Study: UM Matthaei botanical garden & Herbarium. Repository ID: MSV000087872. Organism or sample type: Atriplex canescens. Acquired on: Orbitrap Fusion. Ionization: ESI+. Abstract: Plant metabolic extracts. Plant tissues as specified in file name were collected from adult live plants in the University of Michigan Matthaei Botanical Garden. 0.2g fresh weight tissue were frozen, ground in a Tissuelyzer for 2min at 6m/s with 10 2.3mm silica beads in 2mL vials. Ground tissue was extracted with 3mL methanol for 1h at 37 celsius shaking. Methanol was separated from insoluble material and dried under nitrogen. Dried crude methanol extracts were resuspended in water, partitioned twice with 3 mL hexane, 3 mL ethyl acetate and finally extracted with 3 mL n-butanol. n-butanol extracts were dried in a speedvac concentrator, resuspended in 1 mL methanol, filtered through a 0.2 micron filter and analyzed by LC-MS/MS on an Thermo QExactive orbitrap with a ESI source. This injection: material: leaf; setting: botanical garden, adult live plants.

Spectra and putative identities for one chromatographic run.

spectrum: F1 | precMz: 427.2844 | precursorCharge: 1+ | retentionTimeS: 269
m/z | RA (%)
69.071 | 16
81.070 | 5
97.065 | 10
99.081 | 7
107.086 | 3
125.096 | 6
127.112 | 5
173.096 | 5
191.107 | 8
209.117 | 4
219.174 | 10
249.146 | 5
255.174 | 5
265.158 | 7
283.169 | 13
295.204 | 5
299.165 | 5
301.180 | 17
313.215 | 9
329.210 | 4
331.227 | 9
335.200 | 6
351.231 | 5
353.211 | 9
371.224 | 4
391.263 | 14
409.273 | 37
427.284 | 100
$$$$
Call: The ion is C27H39O4+. Class: Steroids and steroid derivatives. May be an in-source fragment.

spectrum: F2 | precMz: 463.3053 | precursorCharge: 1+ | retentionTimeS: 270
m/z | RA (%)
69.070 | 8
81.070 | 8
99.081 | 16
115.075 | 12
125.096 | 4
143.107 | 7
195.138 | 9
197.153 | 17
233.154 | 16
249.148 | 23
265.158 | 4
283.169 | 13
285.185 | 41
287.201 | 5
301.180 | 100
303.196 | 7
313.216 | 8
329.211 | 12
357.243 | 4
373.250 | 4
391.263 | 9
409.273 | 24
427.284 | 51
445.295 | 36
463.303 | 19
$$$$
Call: The ion is C27H43O6+. Class: Steroids and steroid derivatives.

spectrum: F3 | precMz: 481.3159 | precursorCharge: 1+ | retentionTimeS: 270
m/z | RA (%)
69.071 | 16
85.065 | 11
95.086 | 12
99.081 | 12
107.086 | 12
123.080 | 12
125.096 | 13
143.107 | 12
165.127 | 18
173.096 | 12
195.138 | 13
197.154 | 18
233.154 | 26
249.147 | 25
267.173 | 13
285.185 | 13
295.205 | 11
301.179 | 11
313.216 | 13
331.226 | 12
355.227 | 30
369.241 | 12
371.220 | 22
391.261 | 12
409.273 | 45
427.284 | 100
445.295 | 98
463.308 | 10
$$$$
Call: Likely formula C27H44O7 ([M+H]+, ion C27H45O7+). Class: Steroids and steroid derivatives.
Ranked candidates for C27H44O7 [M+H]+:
  8% Ecdysterone, CC(C)(O)CCC(O)C(C)(O)C1CCC2(O)C3=CC(=O)C4CC(O)C(O)CC4(C)C3CCC12C
  3% 25S-Inokosterone, CC(CO)CCC(O)C(C)(O)C1CCC2(O)C3=CC(=O)C4CC(O)C(O)CC4(C)C3CCC12C
  89% something else

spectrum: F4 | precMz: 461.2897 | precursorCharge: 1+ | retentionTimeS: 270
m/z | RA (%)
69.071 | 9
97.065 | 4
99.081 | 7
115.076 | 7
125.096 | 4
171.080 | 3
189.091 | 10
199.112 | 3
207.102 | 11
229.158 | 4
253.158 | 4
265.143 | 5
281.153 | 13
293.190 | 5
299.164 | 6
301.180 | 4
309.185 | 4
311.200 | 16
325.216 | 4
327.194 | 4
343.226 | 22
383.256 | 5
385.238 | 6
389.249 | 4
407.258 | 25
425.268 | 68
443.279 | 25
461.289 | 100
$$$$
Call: The ion is C27H41O6+.

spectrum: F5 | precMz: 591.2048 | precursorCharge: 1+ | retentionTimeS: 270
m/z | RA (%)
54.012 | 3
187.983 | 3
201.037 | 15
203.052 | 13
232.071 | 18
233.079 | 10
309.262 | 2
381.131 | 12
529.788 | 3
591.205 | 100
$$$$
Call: Likely formula C27H36O13 ([M+Na]+, ion C27H36NaO13+).
Ranked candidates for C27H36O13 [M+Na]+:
  46% Guaiacylglycerol beta-sinapyl ether 7-O-glucoside, COc1cc(C(OC2OC(CO)C(O)C(O)C2O)C(CO)Oc2c(OC)cc(C=CCO)cc2OC)ccc1O
  13% COc1cc(C=CCO)ccc1OC(CO)C(OC1OC(CO)C(O)C(O)C1O)c1cc(OC)c(O)c(OC)c1
  6% Citrusin B, COc1cc(C(O)C(CO)Oc2c(OC)cc(C=CCO)cc2OC)ccc1OC1OC(CO)C(O)C(O)C1O
  35% something else

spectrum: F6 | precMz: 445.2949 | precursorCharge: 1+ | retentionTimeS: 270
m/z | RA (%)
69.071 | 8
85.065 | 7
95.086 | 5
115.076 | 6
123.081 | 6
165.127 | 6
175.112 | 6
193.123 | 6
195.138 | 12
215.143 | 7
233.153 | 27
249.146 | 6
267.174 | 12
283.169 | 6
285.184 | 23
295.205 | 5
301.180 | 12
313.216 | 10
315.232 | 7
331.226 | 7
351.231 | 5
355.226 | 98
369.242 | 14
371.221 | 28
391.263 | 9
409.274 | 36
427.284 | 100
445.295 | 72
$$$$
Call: The ion is C27H41O5+.

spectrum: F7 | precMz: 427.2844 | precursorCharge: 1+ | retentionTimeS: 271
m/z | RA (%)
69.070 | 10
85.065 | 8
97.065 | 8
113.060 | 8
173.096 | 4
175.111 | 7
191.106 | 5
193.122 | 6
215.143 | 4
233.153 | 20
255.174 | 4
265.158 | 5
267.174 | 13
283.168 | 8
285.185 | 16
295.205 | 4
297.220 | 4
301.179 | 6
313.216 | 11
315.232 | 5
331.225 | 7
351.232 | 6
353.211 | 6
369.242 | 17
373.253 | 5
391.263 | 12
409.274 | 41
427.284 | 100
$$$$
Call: The ion is C27H39O4+. May be an in-source fragment.

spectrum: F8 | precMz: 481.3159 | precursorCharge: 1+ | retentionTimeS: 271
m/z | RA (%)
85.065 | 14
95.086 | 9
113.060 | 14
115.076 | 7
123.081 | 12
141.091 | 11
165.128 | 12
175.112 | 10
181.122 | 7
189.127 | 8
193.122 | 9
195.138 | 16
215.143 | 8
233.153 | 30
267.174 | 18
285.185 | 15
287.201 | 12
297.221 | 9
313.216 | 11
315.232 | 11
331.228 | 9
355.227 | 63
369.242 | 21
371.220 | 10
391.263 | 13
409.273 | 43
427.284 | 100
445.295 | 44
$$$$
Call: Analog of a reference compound (CC(O)(CO)CCC(O)C(C)(O)C1CCC2(O)C3=CC(=O)C4CC(O)C(O)CC4(C)C3CCC12C); mass difference -15.9949, -O. Ion C27H45O7+, neutral C27H44O7. Treat the relationship as a lead only.

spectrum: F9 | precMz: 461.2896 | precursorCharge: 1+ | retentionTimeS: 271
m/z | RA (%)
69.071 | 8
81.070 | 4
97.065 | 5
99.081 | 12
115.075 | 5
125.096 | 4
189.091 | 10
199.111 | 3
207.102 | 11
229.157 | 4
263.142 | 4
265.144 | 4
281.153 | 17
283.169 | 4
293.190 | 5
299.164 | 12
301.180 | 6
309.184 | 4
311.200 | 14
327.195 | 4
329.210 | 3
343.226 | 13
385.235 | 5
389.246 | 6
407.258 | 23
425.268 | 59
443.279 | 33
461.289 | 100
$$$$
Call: The ion is C27H41O6+.

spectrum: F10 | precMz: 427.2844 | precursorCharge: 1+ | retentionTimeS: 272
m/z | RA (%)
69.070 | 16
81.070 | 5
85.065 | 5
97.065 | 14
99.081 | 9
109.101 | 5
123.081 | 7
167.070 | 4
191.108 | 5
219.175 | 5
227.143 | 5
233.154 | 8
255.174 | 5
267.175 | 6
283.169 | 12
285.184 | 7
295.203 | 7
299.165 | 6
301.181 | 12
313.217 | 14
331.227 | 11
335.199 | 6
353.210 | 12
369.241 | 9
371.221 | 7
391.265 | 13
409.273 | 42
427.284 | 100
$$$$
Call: The ion is C27H39O4+. May be an in-source fragment.

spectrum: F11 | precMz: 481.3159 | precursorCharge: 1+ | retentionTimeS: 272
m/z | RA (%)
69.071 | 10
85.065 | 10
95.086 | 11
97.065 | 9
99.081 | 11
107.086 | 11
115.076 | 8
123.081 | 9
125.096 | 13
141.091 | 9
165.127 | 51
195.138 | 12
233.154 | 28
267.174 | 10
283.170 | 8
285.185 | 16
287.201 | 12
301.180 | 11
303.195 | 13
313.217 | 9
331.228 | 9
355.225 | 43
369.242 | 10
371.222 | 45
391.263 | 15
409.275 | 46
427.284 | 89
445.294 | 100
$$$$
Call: Tentative: Ecdysterone (C27H44O7, [M+H]+), CC(C)(O)CCC(O)C(C)(O)C1CCC2(O)C3=CC(=O)C4CC(O)C(O)CC4(C)C3CCC12C, or a close isomer. Alternative with the same formula: CC(C)(O)CCC(O)C(C)(O)C1CCC2(O)C3=C(CCC12C)C1(C)CC(O)C(O)CC1C(=O)C3. Compound class: Lipids and lipid-like molecules / Steroids and steroid derivatives.

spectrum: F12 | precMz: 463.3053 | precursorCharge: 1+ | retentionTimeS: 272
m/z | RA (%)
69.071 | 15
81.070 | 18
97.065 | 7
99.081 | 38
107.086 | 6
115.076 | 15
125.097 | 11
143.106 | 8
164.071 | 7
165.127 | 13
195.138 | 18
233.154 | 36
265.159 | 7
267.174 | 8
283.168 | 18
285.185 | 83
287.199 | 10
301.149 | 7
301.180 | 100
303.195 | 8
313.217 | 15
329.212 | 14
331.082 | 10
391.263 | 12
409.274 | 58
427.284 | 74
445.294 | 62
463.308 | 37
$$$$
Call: The ion is C27H43O6+. Class: Steroids and steroid derivatives.

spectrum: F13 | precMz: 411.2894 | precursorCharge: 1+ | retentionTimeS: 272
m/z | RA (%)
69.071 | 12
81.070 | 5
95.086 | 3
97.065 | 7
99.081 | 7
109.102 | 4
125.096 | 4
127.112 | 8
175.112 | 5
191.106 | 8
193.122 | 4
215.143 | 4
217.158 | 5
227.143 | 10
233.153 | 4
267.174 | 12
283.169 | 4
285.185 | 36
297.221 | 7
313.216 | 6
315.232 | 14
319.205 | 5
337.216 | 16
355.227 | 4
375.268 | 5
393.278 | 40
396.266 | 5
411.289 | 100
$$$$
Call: The ion is C27H39O3+. Class: Steroids and steroid derivatives.

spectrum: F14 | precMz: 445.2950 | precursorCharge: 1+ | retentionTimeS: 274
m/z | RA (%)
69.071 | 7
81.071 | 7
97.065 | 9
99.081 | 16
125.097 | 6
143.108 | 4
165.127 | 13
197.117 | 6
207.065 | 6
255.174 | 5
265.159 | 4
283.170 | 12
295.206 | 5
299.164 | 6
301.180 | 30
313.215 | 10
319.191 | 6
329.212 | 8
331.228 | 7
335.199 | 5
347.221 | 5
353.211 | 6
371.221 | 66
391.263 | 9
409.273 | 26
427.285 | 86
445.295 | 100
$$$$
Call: The ion is C27H41O5+. Class: Steroids and steroid derivatives.

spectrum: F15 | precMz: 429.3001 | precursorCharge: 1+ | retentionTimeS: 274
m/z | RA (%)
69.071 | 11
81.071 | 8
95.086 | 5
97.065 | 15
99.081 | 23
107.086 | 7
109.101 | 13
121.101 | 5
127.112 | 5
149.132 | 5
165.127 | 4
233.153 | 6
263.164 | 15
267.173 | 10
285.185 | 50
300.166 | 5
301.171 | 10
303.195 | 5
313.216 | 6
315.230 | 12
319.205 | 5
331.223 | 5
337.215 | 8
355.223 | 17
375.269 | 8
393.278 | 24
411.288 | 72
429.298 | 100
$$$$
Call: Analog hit: Ecdysterone | CC(C)(O)CCC(O)C(C)(O)C1CCC2(O)C3=C(CCC12C)C1(C)CC(O)C(O)CC1C(=O)C3 | [M+H-2H2O]+ | delta -15.9949 | -O. Ion formula C27H41O4+. The formula is firmer than the structure.

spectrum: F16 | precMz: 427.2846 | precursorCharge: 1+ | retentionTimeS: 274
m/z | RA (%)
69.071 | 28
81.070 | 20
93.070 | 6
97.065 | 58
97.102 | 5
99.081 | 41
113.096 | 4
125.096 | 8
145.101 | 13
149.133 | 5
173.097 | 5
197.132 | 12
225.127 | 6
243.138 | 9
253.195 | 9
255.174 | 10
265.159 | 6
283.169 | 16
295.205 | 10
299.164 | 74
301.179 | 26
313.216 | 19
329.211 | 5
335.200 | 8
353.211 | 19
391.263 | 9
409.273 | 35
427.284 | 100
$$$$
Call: The ion is C27H39O4+. Class: Steroids and steroid derivatives.

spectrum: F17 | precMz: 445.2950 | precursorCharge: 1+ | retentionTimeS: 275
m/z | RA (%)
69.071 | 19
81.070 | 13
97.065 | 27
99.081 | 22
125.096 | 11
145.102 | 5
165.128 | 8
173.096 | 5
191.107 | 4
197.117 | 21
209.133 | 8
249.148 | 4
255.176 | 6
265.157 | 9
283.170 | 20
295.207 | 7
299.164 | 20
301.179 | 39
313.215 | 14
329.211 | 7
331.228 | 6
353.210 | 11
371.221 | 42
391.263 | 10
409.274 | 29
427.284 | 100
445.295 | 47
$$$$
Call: The ion is C27H41O5+. Class: Steroids and steroid derivatives.

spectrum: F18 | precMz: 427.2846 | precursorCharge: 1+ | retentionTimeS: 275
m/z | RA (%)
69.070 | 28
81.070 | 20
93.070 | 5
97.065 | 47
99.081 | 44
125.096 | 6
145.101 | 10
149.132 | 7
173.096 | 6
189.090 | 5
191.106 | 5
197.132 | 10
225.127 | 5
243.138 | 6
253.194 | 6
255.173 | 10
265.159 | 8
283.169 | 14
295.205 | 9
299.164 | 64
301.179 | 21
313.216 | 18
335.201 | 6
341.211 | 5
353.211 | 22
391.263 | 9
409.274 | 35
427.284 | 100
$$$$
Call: The ion is C27H39O4+. Class: Steroids and steroid derivatives.

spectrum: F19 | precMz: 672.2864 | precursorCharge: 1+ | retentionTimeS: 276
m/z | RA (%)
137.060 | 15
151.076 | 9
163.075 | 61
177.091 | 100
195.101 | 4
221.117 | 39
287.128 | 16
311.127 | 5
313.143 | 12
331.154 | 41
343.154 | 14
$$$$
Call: Likely formula C31H42O15 ([M+NH4]+, ion C31H46NO15+). Class: 2-arylbenzofuran flavonoids.
Ranked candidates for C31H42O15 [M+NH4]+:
  8% COc1cc(C2Oc3c(OC)cc(CCCO)cc3C2COC2OC(COC3OCC(O)(CO)C3O)C(O)C(O)C2O)ccc1O
  5% COc1cc(C2Oc3c(OC)cc(CCCO)cc3C2COC2OC(COC3OCC(O)C(O)C3O)C(O)C(O)C2O)ccc1O (in silico)
  87% something else

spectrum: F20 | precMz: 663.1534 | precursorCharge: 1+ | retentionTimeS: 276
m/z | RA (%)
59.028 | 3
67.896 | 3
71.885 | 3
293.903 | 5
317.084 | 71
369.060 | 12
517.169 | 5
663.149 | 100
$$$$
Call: Unassigned.
